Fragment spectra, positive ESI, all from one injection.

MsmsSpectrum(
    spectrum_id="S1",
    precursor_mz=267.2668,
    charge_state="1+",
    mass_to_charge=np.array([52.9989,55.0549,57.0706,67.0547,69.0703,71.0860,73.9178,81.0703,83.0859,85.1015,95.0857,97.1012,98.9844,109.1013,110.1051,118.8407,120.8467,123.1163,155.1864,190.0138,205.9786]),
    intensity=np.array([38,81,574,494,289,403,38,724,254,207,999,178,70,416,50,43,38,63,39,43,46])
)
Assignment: Ion formula C18H35O+; adduct and structure open. Confidence 1.00. Eluted at 12.2 min.
Peak formulas, by exact mass: m/z 123.1163 C9H15+; m/z 109.1013 C8H13+; m/z 97.1012 C7H13+; m/z 95.0857 C7H11+; m/z 85.1015 C6H13+; m/z 83.0859 C6H11+; m/z 81.0703 C6H9+; m/z 71.0860 C5H11+; m/z 69.0703 C5H9+; m/z 67.0547 C5H7+; m/z 57.0706 C4H9+; m/z 55.0549 C4H7+

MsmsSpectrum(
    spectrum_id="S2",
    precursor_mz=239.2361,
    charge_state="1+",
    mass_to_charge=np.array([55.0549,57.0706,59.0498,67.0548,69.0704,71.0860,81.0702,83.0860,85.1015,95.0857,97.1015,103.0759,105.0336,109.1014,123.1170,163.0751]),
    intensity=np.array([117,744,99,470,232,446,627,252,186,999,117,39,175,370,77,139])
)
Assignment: Ion formula C16H31O+; adduct and structure open. Confidence 1.00. Eluted at 11.3 min.
Peak formulas, by exact mass: m/z 123.1170 C9H15+; m/z 109.1014 C8H13+; m/z 97.1015 C7H13+; m/z 95.0857 C7H11+; m/z 85.1015 C6H13+; m/z 83.0860 C6H11+; m/z 81.0702 C6H9+; m/z 71.0860 C5H11+; m/z 69.0704 C5H9+; m/z 67.0548 C5H7+; m/z 59.0498 C3H7O+; m/z 57.0706 C4H9+; m/z 55.0549 C4H7+

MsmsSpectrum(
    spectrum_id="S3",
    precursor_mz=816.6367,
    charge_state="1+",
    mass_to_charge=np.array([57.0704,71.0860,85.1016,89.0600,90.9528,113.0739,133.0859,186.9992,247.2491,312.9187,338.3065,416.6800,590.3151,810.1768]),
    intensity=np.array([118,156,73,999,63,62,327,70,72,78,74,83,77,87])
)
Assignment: Likely formula C42H86O13 ([M+NH4]+, ion C42H90NO13+). Class: Organooxygen compounds. Confidence 0.91. Eluted at 12.7 min.
Peak formulas, by exact mass: m/z 338.3065 C21H40NO2+; m/z 133.0859 C6H13O3+; m/z 89.0600 C4H9O2+; m/z 85.1016 C6H13+; m/z 71.0860 C5H11+; m/z 57.0704 C4H9+
Ranked candidates for C42H86O13 [M+NH4]+: CCCCCCCCCCCCCCCCCCOCCOCCOCCOCCOCCOCCOCCOCCOCCOCCOCCOCCO, p=49%; none of these, p=51%

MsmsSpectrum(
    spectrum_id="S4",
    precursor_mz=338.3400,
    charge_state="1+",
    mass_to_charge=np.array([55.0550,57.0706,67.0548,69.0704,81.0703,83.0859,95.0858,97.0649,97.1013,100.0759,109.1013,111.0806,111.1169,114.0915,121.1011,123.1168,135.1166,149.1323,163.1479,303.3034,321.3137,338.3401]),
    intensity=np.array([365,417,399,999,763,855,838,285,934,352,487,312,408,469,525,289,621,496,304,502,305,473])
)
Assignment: Ion formula C22H44NO+; adduct and structure open. Possibly formed in the source. Confidence 1.00. Eluted at 13.6 min.
Peak formulas, by exact mass: m/z 338.3401 C22H44NO+ (precursor); m/z 321.3137 C22H41O+ (loss of NH3); m/z 303.3034 C22H39+ (loss of H2O + NH3); m/z 163.1479 C12H19+; m/z 149.1323 C11H17+; m/z 135.1166 C10H15+; m/z 123.1168 C9H15+; m/z 121.1011 C9H13+; m/z 114.0915 C6H12NO+; m/z 111.1169 C8H15+; m/z 111.0806 C7H11O+; m/z 109.1013 C8H13+; m/z 100.0759 C5H10NO+; m/z 97.1013 C7H13+; m/z 97.0649 C6H9O+; m/z 95.0858 C7H11+; m/z 83.0859 C6H11+; m/z 81.0703 C6H9+; m/z 69.0704 C5H9+; m/z 67.0548 C5H7+; m/z 57.0706 C4H9+; m/z 55.0550 C4H7+

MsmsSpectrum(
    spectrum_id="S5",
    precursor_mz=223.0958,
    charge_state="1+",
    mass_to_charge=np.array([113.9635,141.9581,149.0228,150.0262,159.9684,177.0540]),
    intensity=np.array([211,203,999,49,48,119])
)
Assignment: [M+H]+ of C12H14O4: Diethyl phthalate, CCOC(=O)c1ccccc1C(=O)OCC. Confidence 0.95. Eluted at 14.3 min.
Peak formulas, by exact mass: m/z 177.0540 C10H9O3+ (loss of C2H6O); m/z 149.0228 C8H5O3+ (loss of C4H10O)
Ranked candidates for C12H14O4 [M+H]+: Diethyl phthalate, CCOC(=O)c1ccccc1C(=O)OCC, p=95%; none of these, p=5%

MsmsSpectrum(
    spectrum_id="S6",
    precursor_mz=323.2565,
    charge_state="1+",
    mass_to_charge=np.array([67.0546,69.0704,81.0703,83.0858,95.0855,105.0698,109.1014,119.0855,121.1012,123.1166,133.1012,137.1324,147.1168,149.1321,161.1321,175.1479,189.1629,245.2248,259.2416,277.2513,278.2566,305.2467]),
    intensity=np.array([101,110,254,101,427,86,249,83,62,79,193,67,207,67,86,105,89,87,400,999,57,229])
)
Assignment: Ion formula C20H35O3+; adduct and structure open. Confidence 1.00. Eluted at 11.2 min.
Peak formulas, by exact mass: m/z 305.2467 C20H33O2+ (loss of H2O); m/z 277.2513 C19H33O+ (loss of CH2O2); m/z 259.2416 C19H31+ (loss of CH2O2 + H2O); m/z 245.2248 C18H29+ (loss of C2H6O3); m/z 189.1629 C14H21+; m/z 175.1479 C13H19+; m/z 161.1321 C12H17+; m/z 149.1321 C11H17+; m/z 147.1168 C11H15+; m/z 137.1324 C10H17+; m/z 133.1012 C10H13+; m/z 123.1166 C9H15+; m/z 121.1012 C9H13+; m/z 119.0855 C9H11+; m/z 109.1014 C8H13+; m/z 105.0698 C8H9+; m/z 95.0855 C7H11+; m/z 83.0858 C6H11+; m/z 81.0703 C6H9+; m/z 69.0704 C5H9+; m/z 67.0546 C5H7+

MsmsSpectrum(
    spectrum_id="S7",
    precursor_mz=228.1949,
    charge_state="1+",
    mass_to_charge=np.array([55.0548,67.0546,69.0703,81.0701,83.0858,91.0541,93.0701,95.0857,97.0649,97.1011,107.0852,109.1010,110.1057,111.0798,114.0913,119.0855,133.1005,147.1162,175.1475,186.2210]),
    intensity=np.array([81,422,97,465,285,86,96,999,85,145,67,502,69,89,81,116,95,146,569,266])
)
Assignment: Ion formula C13H26NO2+; adduct and structure open. Confidence 1.00. Eluted at 11.7 min.
Peak formulas, by exact mass: m/z 175.1475 C13H19+ (loss of 2 H2O + NH3); m/z 147.1162 C11H15+ (loss of C2H11NO2); m/z 133.1005 C10H13+ (loss of C3H13NO2); m/z 119.0855 C9H11+; m/z 114.0913 C6H12NO+; m/z 111.0798 C7H11O+; m/z 109.1010 C8H13+; m/z 107.0852 C8H11+; m/z 97.1011 C7H13+; m/z 97.0649 C6H9O+; m/z 95.0857 C7H11+; m/z 93.0701 C7H9+; m/z 91.0541 C7H7+; m/z 83.0858 C6H11+; m/z 81.0701 C6H9+; m/z 69.0703 C5H9+; m/z 67.0546 C5H7+; m/z 55.0548 C4H7+

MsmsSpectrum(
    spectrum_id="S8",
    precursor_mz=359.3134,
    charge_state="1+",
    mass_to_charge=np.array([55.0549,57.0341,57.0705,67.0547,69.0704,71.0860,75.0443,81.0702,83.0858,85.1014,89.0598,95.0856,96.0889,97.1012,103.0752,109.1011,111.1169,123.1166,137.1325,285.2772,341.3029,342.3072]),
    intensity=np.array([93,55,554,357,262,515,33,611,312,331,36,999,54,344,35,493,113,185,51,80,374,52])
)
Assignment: Lipid MG 18:0 (C21H42O4, [M+H]+), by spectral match. Eluted at 12.4 min.
Peak formulas, by exact mass: m/z 341.3029 C21H41O3+ (loss of H2O); m/z 285.2772 C18H37O2+ (loss of C3H6O2); m/z 137.1325 C10H17+; m/z 123.1166 C9H15+; m/z 111.1169 C8H15+; m/z 109.1011 C8H13+; m/z 103.0752 C5H11O2+; m/z 97.1012 C7H13+; m/z 95.0856 C7H11+; m/z 85.1014 C6H13+; m/z 83.0858 C6H11+; m/z 81.0702 C6H9+; m/z 75.0443 C3H7O2+; m/z 71.0860 C5H11+; m/z 69.0704 C5H9+; m/z 67.0547 C5H7+; m/z 57.0705 C4H9+; m/z 57.0341 C3H5O+; m/z 55.0549 C4H7+

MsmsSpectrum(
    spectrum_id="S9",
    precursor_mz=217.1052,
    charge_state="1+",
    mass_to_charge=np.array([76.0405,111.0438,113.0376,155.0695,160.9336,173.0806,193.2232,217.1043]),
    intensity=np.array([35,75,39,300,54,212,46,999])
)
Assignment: No annotation. Eluted at 11.7 min.

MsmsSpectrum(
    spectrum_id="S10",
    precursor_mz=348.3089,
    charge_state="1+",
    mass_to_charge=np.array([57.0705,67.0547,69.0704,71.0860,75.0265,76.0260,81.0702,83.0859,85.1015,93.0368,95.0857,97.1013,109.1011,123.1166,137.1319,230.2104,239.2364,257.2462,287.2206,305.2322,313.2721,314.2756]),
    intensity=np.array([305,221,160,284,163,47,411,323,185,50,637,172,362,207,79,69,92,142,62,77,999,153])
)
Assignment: Tentative: MG 16:0 (C19H38O4, [M+NH4]+). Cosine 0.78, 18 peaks. Eluted at 11.5 min.
Peak formulas, by exact mass: m/z 313.2721 C19H37O3+ (loss of H2O + NH3); m/z 257.2462 C16H33O2+ (loss of C3H9NO2); m/z 239.2364 C16H31O+; m/z 137.1319 C10H17+; m/z 123.1166 C9H15+; m/z 109.1011 C8H13+; m/z 97.1013 C7H13+; m/z 95.0857 C7H11+; m/z 85.1015 C6H13+; m/z 83.0859 C6H11+; m/z 81.0702 C6H9+; m/z 71.0860 C5H11+

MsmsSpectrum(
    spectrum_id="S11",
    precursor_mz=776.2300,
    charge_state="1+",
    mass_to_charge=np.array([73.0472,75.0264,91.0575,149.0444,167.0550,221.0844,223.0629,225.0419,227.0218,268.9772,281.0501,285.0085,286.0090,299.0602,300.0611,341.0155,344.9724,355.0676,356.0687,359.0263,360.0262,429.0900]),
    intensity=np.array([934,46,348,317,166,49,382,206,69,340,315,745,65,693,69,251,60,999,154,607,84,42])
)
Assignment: No confident match or formula. Eluted at 11.5 min.

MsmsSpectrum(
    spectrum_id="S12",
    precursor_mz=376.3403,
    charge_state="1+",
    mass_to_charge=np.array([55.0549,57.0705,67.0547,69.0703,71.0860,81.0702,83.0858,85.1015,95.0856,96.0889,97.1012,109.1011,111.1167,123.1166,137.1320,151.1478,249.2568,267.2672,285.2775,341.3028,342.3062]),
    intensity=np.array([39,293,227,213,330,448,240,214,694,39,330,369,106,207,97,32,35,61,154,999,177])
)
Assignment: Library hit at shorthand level: MG 18:0 | C21H42O4 | [M+NH4]+. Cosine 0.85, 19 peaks. Eluted at 12.2 min.
Peak formulas, by exact mass: m/z 341.3028 C21H41O3+ (loss of H2O + NH3); m/z 285.2775 C18H37O2+ (loss of C3H9NO2); m/z 267.2672 C18H35O+; m/z 249.2568 C18H33+; m/z 151.1478 C11H19+; m/z 137.1320 C10H17+; m/z 123.1166 C9H15+; m/z 111.1167 C8H15+; m/z 109.1011 C8H13+; m/z 97.1012 C7H13+; m/z 95.0856 C7H11+; m/z 85.1015 C6H13+; m/z 83.0858 C6H11+; m/z 81.0702 C6H9+; m/z 71.0860 C5H11+

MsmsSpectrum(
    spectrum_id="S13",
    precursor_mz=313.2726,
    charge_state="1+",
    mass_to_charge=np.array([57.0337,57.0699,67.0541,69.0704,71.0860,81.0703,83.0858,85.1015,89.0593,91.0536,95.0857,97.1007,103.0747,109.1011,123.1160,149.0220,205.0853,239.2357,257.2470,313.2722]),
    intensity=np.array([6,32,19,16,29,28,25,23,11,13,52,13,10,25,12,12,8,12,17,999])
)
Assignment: Ion formula C19H37O3+; adduct and structure open. Confidence 1.00. Eluted at 11.3 min.
Peak formulas, by exact mass: m/z 313.2722 C19H37O3+ (precursor); m/z 257.2470 C16H33O2+ (loss of C3H4O); m/z 239.2357 C16H31O+ (loss of C3H6O2); m/z 123.1160 C9H15+; m/z 109.1011 C8H13+; m/z 103.0747 C5H11O2+; m/z 97.1007 C7H13+; m/z 95.0857 C7H11+; m/z 91.0536 C7H7+; m/z 85.1015 C6H13+; m/z 83.0858 C6H11+; m/z 81.0703 C6H9+; m/z 71.0860 C5H11+; m/z 69.0704 C5H9+; m/z 67.0541 C5H7+; m/z 57.0699 C4H9+; m/z 57.0337 C3H5O+

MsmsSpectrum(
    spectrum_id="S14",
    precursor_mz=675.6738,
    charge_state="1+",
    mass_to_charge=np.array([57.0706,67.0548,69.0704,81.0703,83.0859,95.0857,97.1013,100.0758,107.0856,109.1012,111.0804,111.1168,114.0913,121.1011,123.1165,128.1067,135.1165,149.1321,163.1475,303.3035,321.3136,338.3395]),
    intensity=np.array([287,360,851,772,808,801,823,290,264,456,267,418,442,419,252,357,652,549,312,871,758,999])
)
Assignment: Ion formula C44H87N2O2+; adduct and structure open. Confidence 0.99. Eluted at 13.7 min.
Peak formulas, by exact mass: m/z 338.3395 C22H44NO+; m/z 321.3136 C22H41O+; m/z 303.3035 C22H39+; m/z 163.1475 C12H19+; m/z 149.1321 C11H17+; m/z 135.1165 C10H15+; m/z 128.1067 C7H14NO+; m/z 123.1165 C9H15+; m/z 121.1011 C9H13+; m/z 114.0913 C6H12NO+; m/z 111.1168 C8H15+; m/z 111.0804 C7H11O+; m/z 109.1012 C8H13+; m/z 107.0856 C8H11+; m/z 100.0758 C5H10NO+; m/z 97.1013 C7H13+; m/z 95.0857 C7H11+; m/z 83.0859 C6H11+; m/z 81.0703 C6H9+; m/z 69.0704 C5H9+; m/z 67.0548 C5H7+; m/z 57.0706 C4H9+

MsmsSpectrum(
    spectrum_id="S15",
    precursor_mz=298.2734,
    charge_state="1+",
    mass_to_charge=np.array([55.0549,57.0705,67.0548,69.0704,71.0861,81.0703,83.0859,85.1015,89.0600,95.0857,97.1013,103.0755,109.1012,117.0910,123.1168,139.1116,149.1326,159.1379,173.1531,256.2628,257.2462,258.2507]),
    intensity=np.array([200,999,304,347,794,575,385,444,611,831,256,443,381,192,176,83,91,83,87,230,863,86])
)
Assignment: Ion formula C18H36NO2+; adduct and structure open. Confidence 1.00. Eluted at 11.3 min.
Peak formulas, by exact mass: m/z 257.2462 C16H33O2+ (loss of C2H3N); m/z 256.2628 C16H34NO+ (loss of C2H2O); m/z 173.1531 C10H21O2+; m/z 159.1379 C9H19O2+; m/z 149.1326 C11H17+; m/z 139.1116 C9H15O+; m/z 123.1168 C9H15+; m/z 117.0910 C6H13O2+; m/z 109.1012 C8H13+; m/z 103.0755 C5H11O2+; m/z 97.1013 C7H13+; m/z 95.0857 C7H11+; m/z 85.1015 C6H13+; m/z 83.0859 C6H11+; m/z 81.0703 C6H9+; m/z 71.0861 C5H11+; m/z 69.0704 C5H9+; m/z 67.0548 C5H7+; m/z 57.0705 C4H9+; m/z 55.0549 C4H7+

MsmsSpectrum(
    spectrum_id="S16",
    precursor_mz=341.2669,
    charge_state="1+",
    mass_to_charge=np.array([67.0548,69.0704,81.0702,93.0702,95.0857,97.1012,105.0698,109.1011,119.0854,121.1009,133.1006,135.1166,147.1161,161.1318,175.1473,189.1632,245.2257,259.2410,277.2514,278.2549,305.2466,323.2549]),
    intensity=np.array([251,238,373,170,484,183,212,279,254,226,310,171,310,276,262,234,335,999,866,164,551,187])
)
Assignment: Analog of Neodihydroprotolichesterinic acid (CC1C(=O)OC(CCCCCCCCCC(C)(C)C)C1C(=O)O); mass difference +14.0157, +CH2. (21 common, 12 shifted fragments) Ion C20H37O4+, neutral C20H36O4. Treat the relationship as a lead only. Eluted at 11.1 min.
Peak formulas, by exact mass: m/z 305.2466 C20H33O2+ (loss of 2 H2O); m/z 277.2514 C19H33O+ (loss of CH2O2 + H2O); m/z 259.2410 C19H31+ (loss of CH6O4); m/z 245.2257 C18H29+ (loss of C2H8O4); m/z 175.1473 C13H19+; m/z 161.1318 C12H17+; m/z 147.1161 C11H15+; m/z 135.1166 C10H15+; m/z 133.1006 C10H13+; m/z 121.1009 C9H13+; m/z 119.0854 C9H11+; m/z 109.1011 C8H13+; m/z 105.0698 C8H9+; m/z 97.1012 C7H13+; m/z 95.0857 C7H11+; m/z 93.0702 C7H9+; m/z 81.0702 C6H9+; m/z 69.0704 C5H9+; m/z 67.0548 C5H7+

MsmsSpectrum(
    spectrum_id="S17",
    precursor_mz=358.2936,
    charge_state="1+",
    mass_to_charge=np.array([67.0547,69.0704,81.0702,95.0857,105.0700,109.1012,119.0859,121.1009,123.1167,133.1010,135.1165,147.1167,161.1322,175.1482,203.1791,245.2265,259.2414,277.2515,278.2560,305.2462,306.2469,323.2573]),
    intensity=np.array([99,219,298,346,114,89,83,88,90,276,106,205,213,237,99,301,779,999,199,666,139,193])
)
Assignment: Likely formula C20H36O4 ([M+NH4]+, ion C20H40NO4+). Confidence 0.99. Eluted at 11.1 min.
Peak formulas, by exact mass: m/z 323.2573 C20H35O3+ (loss of H2O + NH3); m/z 305.2462 C20H33O2+ (loss of 2 H2O + NH3); m/z 277.2515 C19H33O+ (loss of CH7NO3); m/z 259.2414 C19H31+ (loss of CH9NO4); m/z 245.2265 C18H29+; m/z 175.1482 C13H19+; m/z 161.1322 C12H17+; m/z 147.1167 C11H15+; m/z 135.1165 C10H15+; m/z 133.1010 C10H13+; m/z 123.1167 C9H15+; m/z 121.1009 C9H13+; m/z 119.0859 C9H11+; m/z 109.1012 C8H13+; m/z 105.0700 C8H9+; m/z 95.0857 C7H11+; m/z 81.0702 C6H9+; m/z 69.0704 C5H9+; m/z 67.0547 C5H7+

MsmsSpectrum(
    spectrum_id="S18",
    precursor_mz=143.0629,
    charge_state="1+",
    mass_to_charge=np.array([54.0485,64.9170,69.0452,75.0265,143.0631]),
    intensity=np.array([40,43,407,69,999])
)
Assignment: Likely formula C6H10N2S ([M+H]+, ion C6H11N2S+). Confidence 0.93. Eluted at 12.3 min.
Peak formulas, by exact mass: m/z 143.0631 C6H11N2S+ (precursor); m/z 75.0265 C3H7S+ (loss of C3H4N2); m/z 69.0452 C3H5N2+ (loss of C3H6S)

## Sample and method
The study covers: Bacteria, Fungi
Mass spectrometer: Q Exactive Plus
Material: building material coupon swab
Setting: high humidity chamber (94% relative humidity)
Dataset: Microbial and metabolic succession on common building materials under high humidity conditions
Tags: metabolomics, built environment
Repository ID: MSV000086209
